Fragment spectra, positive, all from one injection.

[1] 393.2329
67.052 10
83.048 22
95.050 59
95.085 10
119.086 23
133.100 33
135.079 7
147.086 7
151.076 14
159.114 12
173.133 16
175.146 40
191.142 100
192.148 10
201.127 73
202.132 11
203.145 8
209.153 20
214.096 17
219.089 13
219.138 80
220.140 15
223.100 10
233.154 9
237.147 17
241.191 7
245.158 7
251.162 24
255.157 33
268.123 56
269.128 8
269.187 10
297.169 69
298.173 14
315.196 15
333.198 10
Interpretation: The ion is C22H33O6+. Class: Prenol lipids. May be an in-source fragment. It comes off at 13.2 min.
Fragment ions: 83.048: C5H7O+ | 95.050: C6H7O+ | 95.085: C7H11+ | 119.086: C9H11+ | 133.100: C10H13+ | 135.079: C9H11O+ | 151.076: C9H11O2+ | 173.133: C13H17+ | 175.146: C13H19+ | 191.142: C13H19O+ | 201.127: C14H17O+ | 209.153: C13H21O2+ | 219.138: C14H19O2+ | 233.154: C15H21O2+ | 237.147: C14H21O3+ | 251.162: C15H23O3+ | 255.157: C14H23O4+ | 269.187: C19H25O+ | 297.169: C16H25O5+ | 315.196: C20H27O3+

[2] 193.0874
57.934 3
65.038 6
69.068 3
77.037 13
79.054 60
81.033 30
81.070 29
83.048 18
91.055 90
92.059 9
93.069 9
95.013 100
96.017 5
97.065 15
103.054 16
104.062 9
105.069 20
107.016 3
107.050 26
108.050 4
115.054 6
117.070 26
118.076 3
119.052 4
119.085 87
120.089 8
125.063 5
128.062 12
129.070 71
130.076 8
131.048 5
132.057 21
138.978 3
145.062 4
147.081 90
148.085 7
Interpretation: The ion is C11H13O3+. It comes off at 12.9 min.
Fragment ions: 65.038: C5H5+ | 77.037: C6H5+ | 79.054: C6H7+ | 81.033: C5H5O+ | 81.070: C6H9+ | 83.048: C5H7O+ | 91.055: C7H7+ | 93.069: C7H9+ | 95.013: C5H3O2+ | 97.065: C6H9O+ | 103.054: C8H7+ | 105.069: C8H9+ | 107.050: C7H7O+ | 115.054: C9H7+ | 117.070: C9H9+ | 119.085: C9H11+ | 129.070: C10H9+ | 131.048: C9H7O+ | 147.081: C10H11O+

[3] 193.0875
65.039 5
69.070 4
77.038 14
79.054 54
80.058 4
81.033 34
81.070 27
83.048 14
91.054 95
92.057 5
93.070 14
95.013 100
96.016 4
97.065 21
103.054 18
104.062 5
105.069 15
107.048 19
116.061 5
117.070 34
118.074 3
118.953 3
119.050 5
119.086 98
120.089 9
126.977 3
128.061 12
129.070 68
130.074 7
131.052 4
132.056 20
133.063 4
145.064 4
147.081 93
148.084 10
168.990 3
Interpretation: The ion is C11H13O3+. It comes off at 12.9 min.
Fragment ions: 65.039: C5H5+ | 77.038: C6H5+ | 79.054: C6H7+ | 81.033: C5H5O+ | 81.070: C6H9+ | 83.048: C5H7O+ | 91.054: C7H7+ | 93.070: C7H9+ | 95.013: C5H3O2+ | 97.065: C6H9O+ | 103.054: C8H7+ | 105.069: C8H9+ | 107.048: C7H7O+ | 117.070: C9H9+ | 119.050: C8H7O+ | 119.086: C9H11+ | 129.070: C10H9+ | 133.063: C9H9O+ | 147.081: C10H11O+

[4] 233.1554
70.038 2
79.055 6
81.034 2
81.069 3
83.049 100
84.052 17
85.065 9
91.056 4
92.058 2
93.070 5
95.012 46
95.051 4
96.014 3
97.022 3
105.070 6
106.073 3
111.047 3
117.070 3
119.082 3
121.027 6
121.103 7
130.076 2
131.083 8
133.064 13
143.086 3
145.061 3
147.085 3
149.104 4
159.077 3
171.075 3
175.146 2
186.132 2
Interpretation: The ion is C15H21O2+. It comes off at 14.3 min.
Fragment ions: 79.055: C6H7+ | 83.049: C5H7O+ | 85.065: C5H9O+ | 93.070: C7H9+ | 95.012: C5H3O2+ | 105.070: C8H9+ | 121.027: C7H5O2+ | 133.064: C9H9O+

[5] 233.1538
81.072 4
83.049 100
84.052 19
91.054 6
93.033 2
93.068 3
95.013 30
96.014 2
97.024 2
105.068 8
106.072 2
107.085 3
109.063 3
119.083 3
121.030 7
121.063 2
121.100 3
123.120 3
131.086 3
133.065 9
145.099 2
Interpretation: The ion is C15H21O2+. It comes off at 13.8 min.
Fragment ions: 83.049: C5H7O+ | 91.054: C7H7+ | 95.013: C5H3O2+ | 105.068: C8H9+ | 133.065: C9H9O+

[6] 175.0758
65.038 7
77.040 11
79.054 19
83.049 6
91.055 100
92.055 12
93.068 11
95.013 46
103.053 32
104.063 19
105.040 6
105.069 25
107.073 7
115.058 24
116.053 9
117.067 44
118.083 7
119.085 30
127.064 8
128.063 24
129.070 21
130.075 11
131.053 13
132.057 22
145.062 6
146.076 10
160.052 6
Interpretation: The ion is C11H11O2+. It comes off at 12.9 min.
Fragment ions: 65.038: C5H5+ | 79.054: C6H7+ | 83.049: C5H7O+ | 91.055: C7H7+ | 93.068: C7H9+ | 95.013: C5H3O2+ | 103.053: C8H7+ | 105.069: C8H9+ | 119.085: C9H11+ | 129.070: C10H9+

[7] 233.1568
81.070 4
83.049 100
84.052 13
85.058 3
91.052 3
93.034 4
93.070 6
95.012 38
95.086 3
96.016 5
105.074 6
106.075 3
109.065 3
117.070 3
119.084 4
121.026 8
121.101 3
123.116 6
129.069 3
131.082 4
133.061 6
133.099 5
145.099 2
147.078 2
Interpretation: The ion is C15H21O2+. It comes off at 13.8 min.
Fragment ions: 81.070: C6H9+ | 83.049: C5H7O+ | 93.034: C6H5O+ | 93.070: C7H9+ | 95.012: C5H3O2+ | 119.084: C9H11+ | 123.116: C9H15+ | 133.099: C10H13+

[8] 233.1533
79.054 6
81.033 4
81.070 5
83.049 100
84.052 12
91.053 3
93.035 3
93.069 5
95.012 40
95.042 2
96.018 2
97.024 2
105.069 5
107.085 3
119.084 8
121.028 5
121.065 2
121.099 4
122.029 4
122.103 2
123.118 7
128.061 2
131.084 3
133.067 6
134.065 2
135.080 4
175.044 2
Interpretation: The ion is C15H21O2+. It comes off at 13.9 min.
Fragment ions: 79.054: C6H7+ | 81.070: C6H9+ | 83.049: C5H7O+ | 93.069: C7H9+ | 95.012: C5H3O2+ | 105.069: C8H9+ | 119.084: C9H11+ | 121.028: C7H5O2+ | 121.099: C9H13+ | 123.118: C9H15+ | 135.080: C9H11O+

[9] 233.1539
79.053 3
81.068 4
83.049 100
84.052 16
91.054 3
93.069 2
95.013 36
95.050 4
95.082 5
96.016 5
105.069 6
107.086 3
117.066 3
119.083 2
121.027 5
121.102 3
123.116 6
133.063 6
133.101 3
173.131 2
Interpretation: The ion is C15H21O2+. It comes off at 13.8 min.
Fragment ions: 83.049: C5H7O+ | 95.013: C5H3O2+ | 105.069: C8H9+ | 121.027: C7H5O2+ | 123.116: C9H15+

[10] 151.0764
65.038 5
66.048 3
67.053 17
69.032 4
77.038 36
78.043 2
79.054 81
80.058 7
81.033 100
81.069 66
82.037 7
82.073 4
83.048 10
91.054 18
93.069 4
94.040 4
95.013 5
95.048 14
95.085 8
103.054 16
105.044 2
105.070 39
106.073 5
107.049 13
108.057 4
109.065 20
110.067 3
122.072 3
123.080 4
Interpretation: The ion is C9H11O2+. It comes off at 13.1 min.
Fragment ions: 65.038: C5H5+ | 67.053: C5H7+ | 69.032: C4H5O+ | 77.038: C6H5+ | 79.054: C6H7+ | 81.033: C5H5O+ | 81.069: C6H9+ | 83.048: C5H7O+ | 91.054: C7H7+ | 93.069: C7H9+ | 95.013: C5H3O2+ | 95.048: C6H7O+ | 95.085: C7H11+ | 103.054: C8H7+ | 105.070: C8H9+ | 107.049: C7H7O+ | 109.065: C7H9O+ | 123.080: C8H11O+

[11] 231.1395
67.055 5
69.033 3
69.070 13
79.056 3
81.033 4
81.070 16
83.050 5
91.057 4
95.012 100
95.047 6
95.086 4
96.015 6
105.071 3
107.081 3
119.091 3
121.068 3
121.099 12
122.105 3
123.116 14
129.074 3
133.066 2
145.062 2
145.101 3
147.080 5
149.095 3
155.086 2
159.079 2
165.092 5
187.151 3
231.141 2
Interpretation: The ion is C15H19O2+. It comes off at 12.8 min.
Chance of each structure for C15H20O3 [M+H-H2O]+: 1-(furan-3-yl)-4,8-dimethylnon-7-ene-1,6-dione, CC(C)=CC(=O)CC(C)CCC(=O)c1ccoc1 (22%) | not listed (78%)
Fragment ions: 67.055: C5H7+ | 69.070: C5H9+ | 81.033: C5H5O+ | 81.070: C6H9+ | 83.050: C5H7O+ | 95.012: C5H3O2+ | 123.116: C9H15+ | 147.080: C10H11O+ | 165.092: C10H13O2+

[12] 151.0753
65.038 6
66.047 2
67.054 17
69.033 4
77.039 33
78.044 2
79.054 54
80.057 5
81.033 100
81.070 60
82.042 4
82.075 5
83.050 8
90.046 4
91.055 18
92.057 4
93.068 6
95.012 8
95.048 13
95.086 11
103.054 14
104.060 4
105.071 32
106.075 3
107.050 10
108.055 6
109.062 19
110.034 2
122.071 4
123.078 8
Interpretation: The ion is C9H11O2+. It comes off at 13.0 min.
Fragment ions: 65.038: C5H5+ | 67.054: C5H7+ | 77.039: C6H5+ | 79.054: C6H7+ | 81.033: C5H5O+ | 81.070: C6H9+ | 83.050: C5H7O+ | 91.055: C7H7+ | 95.012: C5H3O2+ | 95.048: C6H7O+ | 95.086: C7H11+ | 103.054: C8H7+ | 105.071: C8H9+ | 107.050: C7H7O+

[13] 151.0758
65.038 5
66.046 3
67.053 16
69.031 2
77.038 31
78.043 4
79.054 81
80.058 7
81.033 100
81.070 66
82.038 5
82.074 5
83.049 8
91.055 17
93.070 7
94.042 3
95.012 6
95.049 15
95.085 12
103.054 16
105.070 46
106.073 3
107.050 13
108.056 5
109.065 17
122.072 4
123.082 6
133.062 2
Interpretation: The ion is C9H11O2+. It comes off at 13.1 min.
Fragment ions: 65.038: C5H5+ | 67.053: C5H7+ | 77.038: C6H5+ | 79.054: C6H7+ | 81.033: C5H5O+ | 81.070: C6H9+ | 83.049: C5H7O+ | 91.055: C7H7+ | 93.070: C7H9+ | 95.012: C5H3O2+ | 95.049: C6H7O+ | 95.085: C7H11+ | 103.054: C8H7+ | 105.070: C8H9+ | 107.050: C7H7O+ | 109.065: C7H9O+

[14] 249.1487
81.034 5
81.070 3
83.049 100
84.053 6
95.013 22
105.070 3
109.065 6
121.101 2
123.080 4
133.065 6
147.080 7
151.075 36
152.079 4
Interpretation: C15H21O3+; most likely C15H20O3 as [M+H]+. No structure assigned. It comes off at 14.3 min.
Chance of each structure for C15H20O3 [M+H]+: Dehydrongaione, CC(C)=CC(=O)CC1(C)CCC(c2ccoc2)O1 (24%) | 1-(furan-3-yl)-4,8-dimethylnon-7-ene-1,6-dione, CC(C)=CC(=O)CC(C)CCC(=O)c1ccoc1 (8%) | CC(C)=CC(=O)C1C(C)CCC1(O)c1ccoc1 (7%) | not listed (61%)
Fragment ions: 81.034: C5H5O+ | 83.049: C5H7O+ | 95.013: C5H3O2+ | 109.065: C7H9O+ | 123.080: C8H11O+ | 133.065: C9H9O+ | 147.080: C10H11O+ | 151.075: C9H11O2+

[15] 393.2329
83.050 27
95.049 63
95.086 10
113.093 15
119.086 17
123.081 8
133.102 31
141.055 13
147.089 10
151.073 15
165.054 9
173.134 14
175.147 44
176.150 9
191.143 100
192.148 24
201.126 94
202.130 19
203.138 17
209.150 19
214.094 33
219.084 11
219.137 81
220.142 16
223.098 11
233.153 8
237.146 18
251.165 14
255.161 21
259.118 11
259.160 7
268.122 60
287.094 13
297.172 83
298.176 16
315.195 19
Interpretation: The ion is C22H33O6+. Class: Prenol lipids. May be an in-source fragment. It comes off at 13.2 min.
Fragment ions: 83.050: C5H7O+ | 95.049: C6H7O+ | 95.086: C7H11+ | 119.086: C9H11+ | 123.081: C8H11O+ | 133.102: C10H13+ | 141.055: C7H9O3+ | 165.054: C9H9O3+ | 173.134: C13H17+ | 175.147: C13H19+ | 191.143: C13H19O+ | 201.126: C14H17O+ | 219.084: C9H15O6+ | 219.137: C14H19O2+ | 223.098: C12H15O4+ | 233.153: C15H21O2+ | 237.146: C14H21O3+ | 251.165: C15H23O3+ | 255.161: C14H23O4+ | 259.118: C12H19O6+ | 315.195: C20H27O3+

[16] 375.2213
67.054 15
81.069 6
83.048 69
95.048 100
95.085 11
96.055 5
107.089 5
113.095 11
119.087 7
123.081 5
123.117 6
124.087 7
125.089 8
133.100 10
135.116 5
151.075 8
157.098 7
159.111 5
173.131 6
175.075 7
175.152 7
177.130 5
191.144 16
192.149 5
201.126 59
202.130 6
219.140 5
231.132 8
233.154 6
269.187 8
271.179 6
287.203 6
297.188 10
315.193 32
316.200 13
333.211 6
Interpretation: The ion is C22H31O5+. Class: Prenol lipids. May be an in-source fragment. It comes off at 13.2 min.
Fragment ions: 67.054: C5H7+ | 81.069: C6H9+ | 83.048: C5H7O+ | 95.048: C6H7O+ | 95.085: C7H11+ | 113.095: C7H13O+ | 123.081: C8H11O+ | 123.117: C9H15+ | 133.100: C10H13+ | 135.116: C10H15+ | 151.075: C9H11O2+ | 173.131: C13H17+ | 175.075: C11H11O2+ | 191.144: C13H19O+ | 201.126: C14H17O+ | 233.154: C15H21O2+ | 269.187: C19H25O+ | 287.203: C19H27O2+ | 315.193: C20H27O3+

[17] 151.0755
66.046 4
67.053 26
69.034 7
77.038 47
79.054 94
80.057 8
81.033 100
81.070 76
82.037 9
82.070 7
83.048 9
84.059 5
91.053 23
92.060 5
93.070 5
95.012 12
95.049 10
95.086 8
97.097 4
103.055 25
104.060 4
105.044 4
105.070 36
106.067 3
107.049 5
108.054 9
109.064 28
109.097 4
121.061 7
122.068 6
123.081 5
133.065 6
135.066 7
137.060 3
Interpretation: The ion is C9H11O2+. It comes off at 13.0 min.
Fragment ions: 67.053: C5H7+ | 69.034: C4H5O+ | 77.038: C6H5+ | 79.054: C6H7+ | 81.033: C5H5O+ | 81.070: C6H9+ | 83.048: C5H7O+ | 91.053: C7H7+ | 93.070: C7H9+ | 95.012: C5H3O2+ | 95.049: C6H7O+ | 95.086: C7H11+ | 103.055: C8H7+ | 105.070: C8H9+ | 107.049: C7H7O+ | 109.064: C7H9O+ | 123.081: C8H11O+ | 133.065: C9H9O+

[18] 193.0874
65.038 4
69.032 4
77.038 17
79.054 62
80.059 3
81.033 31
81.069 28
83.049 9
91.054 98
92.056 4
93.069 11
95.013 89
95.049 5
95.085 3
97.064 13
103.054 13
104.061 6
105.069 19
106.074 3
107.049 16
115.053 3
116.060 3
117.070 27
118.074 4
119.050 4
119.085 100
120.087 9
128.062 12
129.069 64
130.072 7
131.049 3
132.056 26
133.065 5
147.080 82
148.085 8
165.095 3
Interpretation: The ion is C11H13O3+. It comes off at 12.9 min.
Fragment ions: 65.038: C5H5+ | 69.032: C4H5O+ | 77.038: C6H5+ | 79.054: C6H7+ | 81.033: C5H5O+ | 81.069: C6H9+ | 83.049: C5H7O+ | 91.054: C7H7+ | 93.069: C7H9+ | 95.013: C5H3O2+ | 95.049: C6H7O+ | 97.064: C6H9O+ | 103.054: C8H7+ | 105.069: C8H9+ | 107.049: C7H7O+ | 117.070: C9H9+ | 119.085: C9H11+ | 129.069: C10H9+ | 133.065: C9H9O+ | 147.080: C10H11O+

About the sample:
Listed for the study as a whole: Myoporeae, Eremophila, Bontia daphnoides, Myoporum
Mass spectrometer: micrOTOF-Q II
Study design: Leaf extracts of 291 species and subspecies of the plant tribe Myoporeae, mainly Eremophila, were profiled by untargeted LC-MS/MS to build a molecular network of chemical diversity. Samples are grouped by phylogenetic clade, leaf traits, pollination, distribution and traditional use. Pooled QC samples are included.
Run details: material: leaf extract
Project: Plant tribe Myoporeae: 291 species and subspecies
